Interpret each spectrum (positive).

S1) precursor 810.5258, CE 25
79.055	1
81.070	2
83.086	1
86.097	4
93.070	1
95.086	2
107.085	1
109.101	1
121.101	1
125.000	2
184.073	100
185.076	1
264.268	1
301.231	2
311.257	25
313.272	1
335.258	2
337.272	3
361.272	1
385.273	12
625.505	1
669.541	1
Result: [M+H]+ of PS 38:5, C44H76NO10P. Elutes at 5.8 min.
Peaks: 86.097: C5H12N+ | 184.073: C5H15NO4P+ | 385.273: C18H42O6P+

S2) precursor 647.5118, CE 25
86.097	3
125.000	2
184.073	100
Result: Ion C35H72N2O6P+, likely [M+H]+ of C35H71N2O6P; structure open. Likely class: Sphingolipids. Elutes at 5.8 min.
Peaks: 184.073: C5H15NO4P+

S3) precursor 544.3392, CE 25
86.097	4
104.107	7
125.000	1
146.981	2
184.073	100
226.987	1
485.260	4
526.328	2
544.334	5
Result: Ion C28H51NO7P+, likely [M+H]+ of C28H50NO7P; structure open. Likely class: Glycerophospholipids. Elutes at 5.8 min.
Peaks: 104.107: C5H14NO+ | 184.073: C5H15NO4P+

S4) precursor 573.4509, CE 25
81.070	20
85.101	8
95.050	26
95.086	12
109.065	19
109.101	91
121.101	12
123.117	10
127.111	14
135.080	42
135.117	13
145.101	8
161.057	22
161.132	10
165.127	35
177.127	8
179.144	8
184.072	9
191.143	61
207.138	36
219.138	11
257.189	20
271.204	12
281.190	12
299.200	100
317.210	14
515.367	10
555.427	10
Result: Composition C36H61O5+; not identified further. Elutes at 5.8 min.
Peaks: 81.070: C6H9+ | 85.101: C6H13+ | 95.050: C6H7O+ | 95.086: C7H11+ | 109.065: C7H9O+ | 109.101: C8H13+ | 121.101: C9H13+ | 123.117: C9H15+ | 127.111: C8H15O+ | 135.080: C9H11O+ | 135.117: C10H15+ | 145.101: C11H13+ | 161.132: C12H17+ | 165.127: C11H17O+ | 177.127: C12H17O+ | 179.144: C12H19O+ | 191.143: C13H19O+ | 207.138: C13H19O2+ | 219.138: C14H19O2+ | 257.189: C18H25O+ | 281.190: C20H25O+ | 299.200: C20H27O2+
Ranked candidates for C36H60O5 [M+H]+: 0.06 CCCCCCCCCCCCCCCC(=O)OC1C(=O)C2C(C)(C)CCCC2(C)C(O)(CCc2ccoc2)C1C (in silico) | 0.04 C=C1CC2OC2C(C)(O)CCC2C1COC2(C=CC=C(C)C)COC(=O)CCCCCCCCCCCCCCC | 0.90 not listed

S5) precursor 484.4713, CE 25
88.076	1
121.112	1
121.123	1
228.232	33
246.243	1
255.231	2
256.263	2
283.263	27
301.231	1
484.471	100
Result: Tentative composition C30H62NO3+. Elutes at 6.0 min.
Peaks: 228.232: C14H30NO+ | 246.243: C14H32NO2+ | 256.263: C16H34NO+ | 283.263: C18H35O2+ | 484.471: C30H62NO3+ precursor

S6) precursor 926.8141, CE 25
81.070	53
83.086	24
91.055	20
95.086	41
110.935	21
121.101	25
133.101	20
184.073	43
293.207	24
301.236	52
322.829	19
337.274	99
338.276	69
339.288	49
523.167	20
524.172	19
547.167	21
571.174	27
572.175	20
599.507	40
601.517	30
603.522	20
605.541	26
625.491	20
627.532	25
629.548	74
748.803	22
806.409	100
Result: Formula only (level 4): ion C59H108NO6+; adduct uncertain. Elutes at 6.1 min.
Peaks: 81.070: C6H9+ | 83.086: C6H11+ | 91.055: C7H7+ | 95.086: C7H11+ | 121.101: C9H13+ | 133.101: C10H13+ | 184.073: C9H12O4+• | 337.274: C21H37O3+ | 339.288: C21H39O3+ | 599.507: C39H67O4+ | 603.522: C38H69NO4+• | 605.541: C38H71NO4+•

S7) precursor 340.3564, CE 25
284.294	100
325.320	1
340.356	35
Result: Composition C22H46NO+; not identified further. Elutes at 6.2 min.
Peaks: 284.294: C18H38NO+ (C4H8 lost) | 340.356: C22H46NO+ precursor

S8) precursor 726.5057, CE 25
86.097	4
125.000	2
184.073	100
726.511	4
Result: Ion C40H73NO8P+, likely [M+H]+ of C40H72NO8P; structure open. Likely class: Glycerophospholipids. Elutes at 6.2 min.
Peaks: 184.073: C5H15NO4P+ | 726.511: C40H73NO8P+ precursor

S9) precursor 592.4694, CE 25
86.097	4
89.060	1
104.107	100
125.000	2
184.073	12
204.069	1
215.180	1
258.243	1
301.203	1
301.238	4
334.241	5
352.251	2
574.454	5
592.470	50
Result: [M+H]+ of LPC O-24:1, C32H66NO6P. Elutes at 6.2 min.
Peaks: 104.107: C5H14NO+ | 184.073: C5H15NO4P+ | 592.470: C32H67NO6P+ precursor

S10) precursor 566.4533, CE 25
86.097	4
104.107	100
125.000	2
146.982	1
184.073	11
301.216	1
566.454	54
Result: Composition C30H65NO6P+; not identified further. Likely class: Glycerophospholipids. Elutes at 6.2 min.
Peaks: 86.097: C5H12N+ | 104.107: C5H14NO+ | 184.073: C5H15NO4P+ | 566.454: C30H65NO6P+ precursor

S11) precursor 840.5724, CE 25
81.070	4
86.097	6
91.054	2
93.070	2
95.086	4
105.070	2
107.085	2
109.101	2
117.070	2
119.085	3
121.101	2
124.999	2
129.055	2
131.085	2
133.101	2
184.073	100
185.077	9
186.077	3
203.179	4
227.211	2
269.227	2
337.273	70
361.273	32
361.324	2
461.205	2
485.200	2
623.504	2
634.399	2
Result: Ion C46H83NO10P+, likely [M+H]+ of C46H82NO10P; structure open. Likely class: Glycerophospholipids. Elutes at 6.2 min.
Peaks: 86.097: C5H12N+ | 95.086: C7H11+ | 184.073: C5H15NO4P+ | 337.273: C21H37O3+

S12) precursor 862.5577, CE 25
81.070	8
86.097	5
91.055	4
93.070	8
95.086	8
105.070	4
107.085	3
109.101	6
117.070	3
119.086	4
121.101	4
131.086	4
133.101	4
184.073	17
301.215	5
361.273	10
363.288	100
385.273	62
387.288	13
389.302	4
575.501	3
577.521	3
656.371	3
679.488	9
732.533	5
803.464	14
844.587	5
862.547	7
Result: Ion C48H81NO10P+, likely [M+H]+ of C48H80NO10P; structure open. Likely class: Glycerophospholipids. Elutes at 6.3 min.
Peaks: 81.070: C6H9+ | 86.097: C5H12N+ | 91.055: C7H7+ | 93.070: C7H9+ | 95.086: C7H11+ | 105.070: C8H9+ | 109.101: C8H13+ | 119.086: C9H11+ | 121.101: C9H13+ | 131.086: C10H11+ | 133.101: C10H13+ | 184.073: C5H15NO4P+ | 361.273: C23H37O3+ | 363.288: C23H39O3+ | 385.273: C18H42O6P+ | 387.288: C25H39O3+ | 679.488: C43H68O4P+ | 732.533: C43H75NO6P+

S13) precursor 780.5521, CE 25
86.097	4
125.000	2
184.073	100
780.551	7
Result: Composition C42H80NNaO8P+; not identified further. Likely class: Glycerophospholipids. Another ion of the same compound would help confirm this. Elutes at 6.3 min.
Peaks: 86.097: C5H12N+ | 780.551: C42H80NNaO8P+ precursor

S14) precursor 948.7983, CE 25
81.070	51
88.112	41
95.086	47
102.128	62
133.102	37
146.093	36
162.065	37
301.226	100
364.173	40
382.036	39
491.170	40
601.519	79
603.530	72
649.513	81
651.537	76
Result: Composition C61H106NO6+; not identified further. Likely class: Glycerolipids. Elutes at 6.3 min.
Peaks: 81.070: C6H9+ | 95.086: C7H11+ | 133.102: C10H13+ | 601.519: C39H69O4+ | 651.537: C43H71O4+

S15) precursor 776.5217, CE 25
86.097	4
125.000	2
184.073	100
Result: Ion C44H75NO8P+, likely [M+H]+ of C44H74NO8P; structure open. Likely class: Glycerophospholipids. Elutes at 6.3 min.
Peaks: 86.097: C5H12N+ | 184.073: C5H15NO4P+

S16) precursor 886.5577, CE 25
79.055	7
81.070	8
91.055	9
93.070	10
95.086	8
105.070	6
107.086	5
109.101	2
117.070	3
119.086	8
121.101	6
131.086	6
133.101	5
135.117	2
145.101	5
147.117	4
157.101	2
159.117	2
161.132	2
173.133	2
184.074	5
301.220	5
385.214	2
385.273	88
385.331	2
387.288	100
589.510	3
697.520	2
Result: Composition C50H81NO10P+; not identified further. Likely class: Glycerophospholipids. Elutes at 6.4 min.
Peaks: 79.055: C6H7+ | 81.070: C6H9+ | 91.055: C7H7+ | 93.070: C7H9+ | 95.086: C7H11+ | 105.070: C8H9+ | 107.086: C8H11+ | 119.086: C9H11+ | 121.101: C9H13+ | 131.086: C10H11+ | 133.101: C10H13+ | 145.101: C11H13+ | 147.117: C11H15+ | 184.074: C5H15NO4P+ | 387.288: C25H39O3+

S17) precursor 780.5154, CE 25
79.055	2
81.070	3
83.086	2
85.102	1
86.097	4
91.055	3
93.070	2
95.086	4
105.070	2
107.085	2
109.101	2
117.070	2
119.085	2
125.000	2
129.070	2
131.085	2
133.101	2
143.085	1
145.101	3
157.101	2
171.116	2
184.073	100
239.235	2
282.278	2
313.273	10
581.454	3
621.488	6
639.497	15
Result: Composition C43H75NO9P+; not identified further. Elutes at 6.4 min.
Peaks: 95.086: C7H11+ | 184.073: C5H15NO4P+

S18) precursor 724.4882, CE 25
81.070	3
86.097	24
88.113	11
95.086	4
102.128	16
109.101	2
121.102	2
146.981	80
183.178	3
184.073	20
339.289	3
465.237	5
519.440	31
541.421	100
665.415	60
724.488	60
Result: [M+Na]+ of PC 30:2, C38H72NO8P. Elutes at 6.4 min.
Peaks: 86.097: C5H12N+ | 88.113: C5H14N+ | 95.086: C7H11+ | 102.128: C6H16N+ | 146.981: C2H5NaO4P+ | 465.237: C23H39NaO6P+ | 665.415: C35H63NaO8P+ (C3H9N lost) | 724.488: C38H72NNaO8P+ precursor

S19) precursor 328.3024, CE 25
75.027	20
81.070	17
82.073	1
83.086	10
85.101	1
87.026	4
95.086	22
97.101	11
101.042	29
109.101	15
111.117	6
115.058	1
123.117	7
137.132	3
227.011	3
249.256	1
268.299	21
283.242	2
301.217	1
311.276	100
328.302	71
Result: Composition C20H42NS+; not identified further. Elutes at 6.4 min.
Peaks: 75.027: C3H7S+ | 81.070: C6H9+ | 83.086: C6H11+ | 87.026: C4H7S+ | 95.086: C7H11+ | 97.101: C7H13+ | 101.042: C5H9S+ | 109.101: C8H13+ | 111.117: C8H15+ | 123.117: C9H15+ | 311.276: C20H39S+ (NH3 lost) | 328.302: C20H42NS+ precursor

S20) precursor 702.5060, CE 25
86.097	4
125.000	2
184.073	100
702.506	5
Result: Ion C38H73NO8P+, likely [M+H]+ of C38H72NO8P; structure open. Likely class: Glycerophospholipids. Elutes at 6.5 min.
Peaks: 184.073: C5H15NO4P+ | 702.506: C38H73NO8P+ precursor

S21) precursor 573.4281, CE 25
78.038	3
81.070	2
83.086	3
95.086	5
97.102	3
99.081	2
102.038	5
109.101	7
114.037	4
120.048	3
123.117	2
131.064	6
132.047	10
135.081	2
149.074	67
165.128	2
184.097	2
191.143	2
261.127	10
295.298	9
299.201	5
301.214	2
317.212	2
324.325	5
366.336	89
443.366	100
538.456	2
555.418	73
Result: Ion C31H61N2O5S+, likely [M+H]+ of C31H60N2O5S; structure open. Likely class: Fatty Acyls. Elutes at 6.5 min.
Peaks: 95.086: C7H11+ | 102.038: C4H8NS+ | 109.101: C8H13+ | 114.037: C5H8NS+ | 131.064: C5H11N2S+ | 132.047: C5H10NOS+ | 149.074: C5H13N2OS+ | 299.201: C20H27O2+ | 324.325: C21H42NO+ | 366.336: C23H44NO2+ | 555.418: C31H59N2O4S+ (H2O lost)
Ranked candidates for C31H60N2O5S [M+H]+: 0.21 CCCCCCCCCCCCCCCCCCCC(=O)SCCNC(=O)CCNC(=O)C(O)C(C)(C)CO (in silico) | 0.79 not listed

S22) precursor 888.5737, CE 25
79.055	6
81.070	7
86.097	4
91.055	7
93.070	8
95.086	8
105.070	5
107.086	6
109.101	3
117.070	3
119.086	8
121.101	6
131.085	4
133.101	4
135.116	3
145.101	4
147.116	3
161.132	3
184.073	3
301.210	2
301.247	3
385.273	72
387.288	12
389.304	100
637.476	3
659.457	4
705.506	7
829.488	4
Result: Composition C50H83NO10P+; not identified further. Likely class: Glycerophospholipids. Elutes at 6.6 min.
Peaks: 79.055: C6H7+ | 81.070: C6H9+ | 91.055: C7H7+ | 93.070: C7H9+ | 95.086: C7H11+ | 105.070: C8H9+ | 107.086: C8H11+ | 119.086: C9H11+ | 121.101: C9H13+ | 389.304: C25H41O3+ | 705.506: C38H74O9P+

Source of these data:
Species: Mus musculus
Acquired on: Thermo Q Exactive Plus Orbitrap
This injection: material: liver; time: 3 h NAC; treatment: 24 h fasting then N-acetylcysteine; genotype: wild type; method: positive mode, reversed phase C18; chromatography: Reversed phase; ACQUITY UPLC CSH C18 (100 x 2.1mm,1.7um)
Data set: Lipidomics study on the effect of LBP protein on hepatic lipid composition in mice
